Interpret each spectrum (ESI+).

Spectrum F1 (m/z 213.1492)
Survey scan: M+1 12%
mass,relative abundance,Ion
81.0700,0.02,
82.9452,0.14,
83.0495,0.07,C5H7O+ (C7H14O2 lost)
85.0649,0.02,
88.0758,0.03,
93.0700,0.08,C7H9+ (C5H12O3 lost)
95.0493,0.10,C6H7O+ (C6H14O2 lost)
95.0859,0.12,C7H11+ (C5H10O3 lost)
105.0451,0.02,
107.0856,0.14,C8H11+ (C4H10O3 lost)
109.1017,0.03,
111.0443,1.00,C6H7O2+ (C6H14O lost)
125.0602,0.20,C7H9O2+ (C5H12O lost)
127.0759,0.02,
135.0808,0.12,C9H11O+ (C3H10O2 lost)
135.1171,0.27,C10H15+ (C2H6O3 lost)
139.0753,0.04,
141.0005,0.20,
142.0045,0.02,
143.0857,0.02,
145.1016,0.24,C11H13+ (CH8O3 lost)
153.1276,0.11,C10H17O+ (C2H4O2 lost)
158.0275,0.10,
163.1119,0.35,C11H15O+ (CH6O2 lost)
181.1225,0.86,C11H17O2+ (CH4O lost)
195.1386,0.08,C12H19O2+ (H2O lost)
213.1468,0.02,precursor
Call: Composition C12H21O3+; not identified further. (p = 1.00). It comes off at 46 s. Energy setting: 30.

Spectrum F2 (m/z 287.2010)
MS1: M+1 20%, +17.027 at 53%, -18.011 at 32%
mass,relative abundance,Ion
80.9480,0.02,
85.0650,1.00,C5H9O+
143.0855,0.02,
157.1014,0.03,
169.1017,0.20,C13H13+ (C6H14O2 lost)
183.1174,0.05,C14H15+ (C5H12O2 lost)
209.1329,0.28,C16H17+ (C3H10O2 lost)
211.1484,0.28,C16H19+ (C3H8O2 lost)
219.2778,0.05,
225.1635,0.10,C17H21+ (C2H6O2 lost)
227.1793,0.10,C17H23+ (C2H4O2 lost)
251.1800,0.41,C19H23+ (2 H2O lost)
252.2042,0.07,
269.1903,0.35,C19H25O+ (H2O lost)
269.2681,0.02,
287.2004,0.06,precursor
Call: Composition C19H27O2+; not identified further. (p = 0.99). It comes off at 57 s. Energy setting: 30.

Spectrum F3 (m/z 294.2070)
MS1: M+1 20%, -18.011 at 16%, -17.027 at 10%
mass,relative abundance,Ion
71.0858,0.09,C5H11+
80.9480,0.02,
85.1012,0.07,C6H13+
89.0599,0.40,
133.0858,0.08,
151.0967,0.33,
161.0963,0.30,C11H13O+ (C6H15NO2 lost)
165.0547,0.11,C9H9O3+ (C8H19N lost)
175.1117,0.06,C12H15O+ (C5H13NO2 lost)
179.1068,0.07,C11H15O2+ (C6H13NO lost)
203.1068,0.37,
219.2760,0.02,
221.0927,0.02,
221.1176,1.00,C13H17O3+ (C4H11N lost)
277.1800,0.05,C17H25O3+ (NH3 lost)
277.2372,0.12,
Call: Likely formula C17H24O3 ([M+NH4]+, ion C17H28NO3+). (p = 0.86). It comes off at 60 s. Energy setting: 30.

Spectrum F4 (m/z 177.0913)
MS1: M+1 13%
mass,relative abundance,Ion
79.0544,0.02,
105.0336,1.00,C7H5O+ (C4H8O lost)
123.0442,0.17,C7H7O2+ (C4H6 lost)
177.0912,0.60,precursor
Call: Composition C11H13O2+; not identified further. (p = 0.99). It comes off at 61 s. Energy setting: 30.

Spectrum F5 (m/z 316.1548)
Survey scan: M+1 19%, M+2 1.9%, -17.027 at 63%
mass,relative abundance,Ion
105.0338,0.23,C7H5O+
123.0444,0.06,C7H7O2+ (C11H15NO2 lost)
177.0913,1.00,C11H13O2+ (C7H9NO2 lost)
Call: Likely formula C18H18O4 ([M+NH4]+, ion C18H22NO4+). (p = 0.99). It comes off at 62 s. Energy setting: 30.
Possible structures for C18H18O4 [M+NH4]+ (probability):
  4-benzoyloxybutyl benzoate, O=C(OCCCCOC(=O)c1ccccc1)c1ccccc1: 18%
  3-benzoyloxybutyl benzoate, CC(CCOC(=O)c1ccccc1)OC(=O)c1ccccc1: 6%
  3-benzoyloxybutan-2-yl benzoate, CC(OC(=O)c1ccccc1)C(C)OC(=O)c1ccccc1: 5%
  none of these: 71%

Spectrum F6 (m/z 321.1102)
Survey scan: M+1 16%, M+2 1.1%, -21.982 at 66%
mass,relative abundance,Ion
80.9479,0.01,
105.0340,0.01,C7H5O+
177.0911,0.05,C11H13O2+ (C7H5NaO2 lost)
219.2766,0.01,
321.1101,1.00,precursor
Call: Likely formula C18H18O4 ([M+Na]+, ion C18H18NaO4+). This ion alone may not settle the call. (p = 0.93). It comes off at 62 s. Energy setting: 30.

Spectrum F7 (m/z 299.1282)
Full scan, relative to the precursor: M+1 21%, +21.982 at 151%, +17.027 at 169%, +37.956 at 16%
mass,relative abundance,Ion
105.0337,0.45,C7H5O+ (C11H14O3 lost)
123.0442,0.09,C7H7O2+ (C11H12O2 lost)
177.0913,1.00,C11H13O2+ (C7H6O2 lost)
Call: Likely formula C18H18O4 ([M+H]+, ion C18H19O4+). (p = 0.99). It comes off at 62 s. Energy setting: 30.
Possible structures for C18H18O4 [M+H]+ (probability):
  4-benzoyloxybutyl benzoate, O=C(OCCCCOC(=O)c1ccccc1)c1ccccc1: 17%
  3-benzoyloxybutyl benzoate, CC(CCOC(=O)c1ccccc1)OC(=O)c1ccccc1: 8%
  none of these: 75%

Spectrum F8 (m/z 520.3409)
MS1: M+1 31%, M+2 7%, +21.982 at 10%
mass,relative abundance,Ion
86.0966,0.09,C5H12N+
125.0001,0.03,
184.0737,1.00,C5H15NO4P+
520.3396,0.04,precursor
Call: Likely formula C26H50NO7P ([M+H]+, ion C26H51NO7P+). (p = 0.92). It comes off at 64 s. Energy setting: 30.

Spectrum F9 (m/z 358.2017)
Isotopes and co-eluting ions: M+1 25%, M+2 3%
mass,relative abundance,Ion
80.9485,0.03,
91.0543,1.00,C7H7+
149.0236,0.66,C8H5O3+
205.0863,0.14,C12H13O3+ (C9H15NO lost)
Call: Likely formula C21H24O4 ([M+NH4]+, ion C21H28NO4+). (p = 0.99). It comes off at 66 s. Energy setting: 30.
Possible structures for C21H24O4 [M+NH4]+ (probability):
  1-O-butyl 2-O-(1-phenylpropyl) benzene-1,2-dicarboxylate, CCCCOC(=O)c1ccccc1C(=O)OC(CC)c1ccccc1: 11%
  1-O-butyl 2-O-(3-phenylpropyl) benzene-1,2-dicarboxylate, CCCCOC(=O)c1ccccc1C(=O)OCCCc1ccccc1: 6%
  1-O-butyl 3-O-(3-phenylpropyl) benzene-1,3-dicarboxylate, CCCCOC(=O)c1cccc(C(=O)OCCCc2ccccc2)c1: 3%
  none of these: 80%

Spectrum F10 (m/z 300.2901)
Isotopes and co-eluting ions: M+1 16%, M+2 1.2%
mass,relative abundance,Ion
100.0759,0.45,C5H10NO+
104.0709,0.02,C4H10NO2+ (C14H28 lost)
106.0652,0.03,
282.2794,0.07,C18H36NO+ (H2O lost)
300.2900,1.00,precursor
Call: Composition C18H38NO2+; not identified further. (p = 1.00). It comes off at 67 s. Energy setting: 30.

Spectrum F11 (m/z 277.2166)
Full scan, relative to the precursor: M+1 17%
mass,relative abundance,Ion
71.0857,0.03,C5H11+
79.0543,0.20,C6H7+ (C12H22O2 lost)
80.9479,0.02,
81.0700,0.22,C6H9+ (C12H20O2 lost)
83.0855,0.07,C6H11+ (C12H18O2 lost)
91.0541,0.06,C7H7+ (C11H22O2 lost)
93.0700,0.38,C7H9+ (C11H20O2 lost)
95.0858,0.20,C7H11+ (C11H18O2 lost)
97.1011,0.03,C7H13+ (C11H16O2 lost)
99.0805,0.05,C6H11O+ (C12H18O lost)
105.0700,0.08,C8H9+ (C10H20O2 lost)
107.0857,0.33,C8H11+ (C10H18O2 lost)
109.1011,0.11,C8H13+ (C10H16O2 lost)
119.0856,0.08,C9H11+ (C9H18O2 lost)
121.1014,0.39,
123.1170,0.02,C9H15+ (C9H14O2 lost)
133.1015,0.12,C10H13+ (C8H16O2 lost)
135.1169,0.45,C10H15+ (C8H14O2 lost)
137.0603,0.02,C8H9O2+ (C10H20 lost)
145.1017,0.03,C11H13+ (C7H16O2 lost)
147.1172,0.10,C11H15+ (C7H14O2 lost)
149.1324,0.23,C11H17+ (C7H12O2 lost)
151.1125,0.02,C10H15O+ (C8H14O lost)
159.1167,0.02,C12H15+ (C6H14O2 lost)
161.1330,0.08,C12H17+ (C6H12O2 lost)
163.1478,0.07,C12H19+ (C6H10O2 lost)
171.1168,0.05,
172.1224,0.02,
179.1429,0.09,C12H19O+ (C6H10O lost)
187.1482,0.02,C14H19+ (C4H10O2 lost)
219.2660,0.03,
221.1535,0.03,C14H21O2+ (C4H8 lost)
235.1688,0.02,C15H23O2+ (C3H6 lost)
241.1951,0.02,C18H25+ (2 H2O lost)
259.2049,0.10,
277.2166,1.00,precursor
Call: Composition C18H29O2+; not identified further. (p = 1.00). It comes off at 69 s. Energy setting: 30.

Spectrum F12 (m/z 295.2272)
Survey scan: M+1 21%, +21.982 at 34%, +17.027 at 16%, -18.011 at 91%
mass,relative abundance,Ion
71.0857,0.30,C5H11+
79.0542,0.20,C6H7+
80.9482,0.13,
81.0701,0.49,C6H9+
83.0858,0.07,C6H11+
85.0649,0.05,
90.9770,0.07,
91.0542,0.06,C7H7+
93.0701,0.37,C7H9+
95.0856,0.38,C7H11+
99.0806,0.43,C6H11O+ (C12H20O2 lost)
105.0702,0.13,C8H9+ (C10H22O3 lost)
107.0855,0.31,C8H11+ (C10H20O3 lost)
109.1013,0.20,C8H13+ (C10H18O3 lost)
119.0855,0.07,C9H11+ (C9H20O3 lost)
121.1014,0.42,
131.0857,0.06,C10H11+ (C8H20O3 lost)
133.1015,0.13,C10H13+ (C8H18O3 lost)
135.1172,0.43,C10H15+ (C8H16O3 lost)
145.1005,0.06,C11H13+ (C7H18O3 lost)
147.1174,0.04,C11H15+ (C7H16O3 lost)
149.1327,0.20,C11H17+ (C7H14O3 lost)
151.1123,0.13,C10H15O+ (C8H16O2 lost)
159.1175,0.06,C12H15+ (C6H16O3 lost)
161.1328,0.22,C12H17+ (C6H14O3 lost)
163.1109,0.06,
164.9205,0.07,
179.1432,0.81,C12H19O+ (C6H12O2 lost)
187.1482,0.17,
205.1585,0.05,
219.2690,0.07,
235.1698,0.05,C15H23O2+ (C3H8O lost)
241.1944,0.07,
259.2060,0.15,
277.2168,1.00,C18H29O2+ (H2O lost)
295.2299,0.10,precursor
Call: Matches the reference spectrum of FA 18:3;O: C18H30O3, ion [M+H]+. The places of the oxygens and of any double bond are not determined. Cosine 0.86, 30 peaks. It comes off at 70 s. Energy setting: 30.

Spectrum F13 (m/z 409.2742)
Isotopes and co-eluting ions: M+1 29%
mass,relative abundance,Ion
81.0700,0.22,C6H9+
93.0702,0.30,C7H9+
95.0493,0.26,C6H7O+
95.0857,0.23,C7H11+
97.0650,0.07,C6H9O+
105.0701,0.26,C8H9+
107.0858,0.14,C8H11+
109.0648,0.09,C7H9O+
119.0856,0.22,C9H11+
121.0648,0.17,C8H9O+
121.1015,0.16,
123.0807,0.12,C8H11O+
131.0855,0.12,C10H11+
133.1013,0.17,C10H13+
135.0807,0.08,C9H11O+
143.0854,0.11,C11H11+
145.1013,0.29,C11H13+
147.0806,0.15,C10H11O+
147.1167,0.14,C11H15+
151.0755,0.25,C9H11O2+
157.1014,0.20,C12H13+
159.1169,0.15,C12H15+
161.0965,0.10,C11H13O+
165.0913,0.58,C10H13O2+
169.1015,0.09,C13H13+
171.1171,0.10,C13H15+
175.1122,0.09,C12H15O+
183.1177,0.11,C14H15+
185.1326,0.07,C14H17+
189.1278,0.08,C13H17O+
201.1283,0.07,C14H17O+
203.1434,0.27,C14H19O+
211.1485,0.08,C16H19+ (C11H18O3 lost)
221.1539,1.00,C14H21O2+ (C13H16O lost)
287.2016,0.08,C19H27O2+ (C8H10O lost)
409.2740,0.62,precursor
Call: Composition C27H37O3+; not identified further. (p = 0.99). It comes off at 72 s. Energy setting: 30.

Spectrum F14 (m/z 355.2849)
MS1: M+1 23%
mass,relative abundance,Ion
71.0857,0.11,C5H11+
81.0700,0.26,C6H9+
83.0857,0.35,C6H11+
85.1014,0.38,C6H13+
93.0700,0.04,C7H9+
95.0857,0.35,C7H11+
97.1014,0.33,C7H13+
99.0807,0.12,C6H11O+
107.0859,0.05,C8H11+
109.1013,0.20,C8H13+
111.0805,0.07,C7H11O+
111.1170,0.19,C8H15+
113.0963,0.46,C7H13O+
121.1016,0.05,
123.1169,0.12,C9H15+
125.1323,0.05,C9H17+
133.1014,0.06,
135.1171,0.09,C10H15+
137.1328,0.07,C10H17+
141.1276,0.06,C9H17O+
147.1164,0.05,
149.1328,0.07,C11H17+
151.1485,0.05,C11H19+
161.1329,0.08,
163.1484,0.06,C12H19+ (C9H20O4 lost)
165.1280,0.04,C11H17O+ (C10H22O3 lost)
165.1641,0.04,
175.1487,0.06,
179.1432,0.04,C12H19O+ (C9H20O3 lost)
235.2423,0.07,
245.2272,0.11,
253.2531,0.12,
263.2378,0.11,C18H31O+ (C3H8O3 lost)
281.2487,0.06,C18H33O2+ (C3H6O2 lost)
299.2584,0.44,
355.2848,1.00,precursor
Call: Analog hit: MG 16:1 | [M+H-H2O]+ | delta +44.0262 | +C2H4O. 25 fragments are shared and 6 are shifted. That gives C21H39O4+. The formula is firmer than the structure. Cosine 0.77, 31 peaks. It comes off at 75 s. Energy setting: 30.

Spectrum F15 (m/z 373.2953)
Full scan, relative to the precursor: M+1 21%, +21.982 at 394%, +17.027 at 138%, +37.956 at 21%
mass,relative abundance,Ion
71.0856,0.07,C5H11+
81.0701,0.18,C6H9+
83.0857,0.38,C6H11+
85.1013,0.34,C6H13+
93.0700,0.03,
95.0859,0.30,C7H11+
97.0650,0.06,C6H9O+
97.1014,0.37,C7H13+
99.0805,0.03,
107.0855,0.03,
109.1013,0.17,C8H13+
111.0807,0.05,C7H11O+
111.1170,0.19,C8H15+
113.0962,0.37,C7H13O+
119.0853,0.03,
121.1014,0.06,
123.1170,0.09,C9H15+
125.1326,0.07,C9H17+
133.1012,0.09,C10H13+
135.1170,0.11,C10H15+
137.1320,0.07,C10H17+
147.1168,0.07,C11H15+
149.1327,0.06,C11H17+
161.1331,0.08,C12H17+
163.1490,0.03,
165.1635,0.03,
167.1434,0.03,
175.1488,0.04,
181.1588,0.04,
235.2419,0.04,
245.2266,0.13,C18H29+ (C3H12O5 lost)
253.2524,0.13,C17H33O+ (C4H8O4 lost)
263.2372,0.13,C18H31O+ (C3H10O4 lost)
281.2482,0.09,C18H33O2+ (C3H8O3 lost)
299.2587,0.57,C18H35O3+ (C3H6O2 lost)
355.2848,1.00,C21H39O4+ (H2O lost)
Call: Composition C21H41O5+; not identified further. (p = 1.00). It comes off at 76 s. Energy setting: 30.

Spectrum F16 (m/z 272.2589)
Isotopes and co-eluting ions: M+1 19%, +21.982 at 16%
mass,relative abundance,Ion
71.0858,0.18,C5H11+
80.9481,0.05,
82.9451,0.04,
85.1015,0.05,C6H13+ (C10H21NO2 lost)
90.9036,0.04,
95.0860,0.10,C7H11+ (C9H23NO2 lost)
219.2280,0.09,
254.2482,0.22,C16H32NO+ (H2O lost)
255.2321,0.60,C16H31O2+ (NH3 lost)
272.2592,1.00,precursor
Call: [M+H]+ of C16H33NO2. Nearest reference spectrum Myristoyl Ethanolamide, C(O)CNC(=O)CCCCCCCCCCCCC; the fit is partial, so an isomer is as likely. The spectrum does not place double bonds or branches. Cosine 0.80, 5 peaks. It comes off at 82 s. Energy setting: 30.

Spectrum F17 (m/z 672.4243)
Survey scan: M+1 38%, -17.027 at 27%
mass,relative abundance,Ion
86.0966,0.08,C5H12N+
125.0003,0.05,C2H6O4P+
184.0737,1.00,C5H15NO4P+
313.2747,0.03,
672.4272,0.09,precursor
Call: Composition C35H63NO9P+; not identified further. (p = 0.96). It comes off at 83 s. Energy setting: 30.

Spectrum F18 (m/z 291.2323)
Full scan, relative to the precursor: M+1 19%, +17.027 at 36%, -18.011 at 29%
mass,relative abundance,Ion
85.0650,1.00,C5H9O+
105.0705,0.02,
109.1014,0.02,
113.0599,0.44,C6H9O2+ (C13H22 lost)
147.1170,0.02,
171.1176,0.08,
199.1486,0.18,
213.1652,0.03,
215.1803,0.10,C16H23+ (C3H8O2 lost)
219.2328,0.04,
231.2106,0.05,C17H27+ (C2H4O2 lost)
255.2108,0.38,C19H27+ (2 H2O lost)
273.2220,0.23,C19H29O+ (H2O lost)
291.2321,0.15,precursor
Call: Likely formula C19H30O2 ([M+H]+, ion C19H31O2+). (p = 0.74). It comes off at 86 s. Energy setting: 30.

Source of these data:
Sample origin: Arabidopsis thaliana
Acquired on: Thermo Q Exactive HF hybrid Orbitrap
Sample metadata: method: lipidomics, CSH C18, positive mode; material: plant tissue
Data set: Arabidopsis Nit1 knockout metabolomics
Accession: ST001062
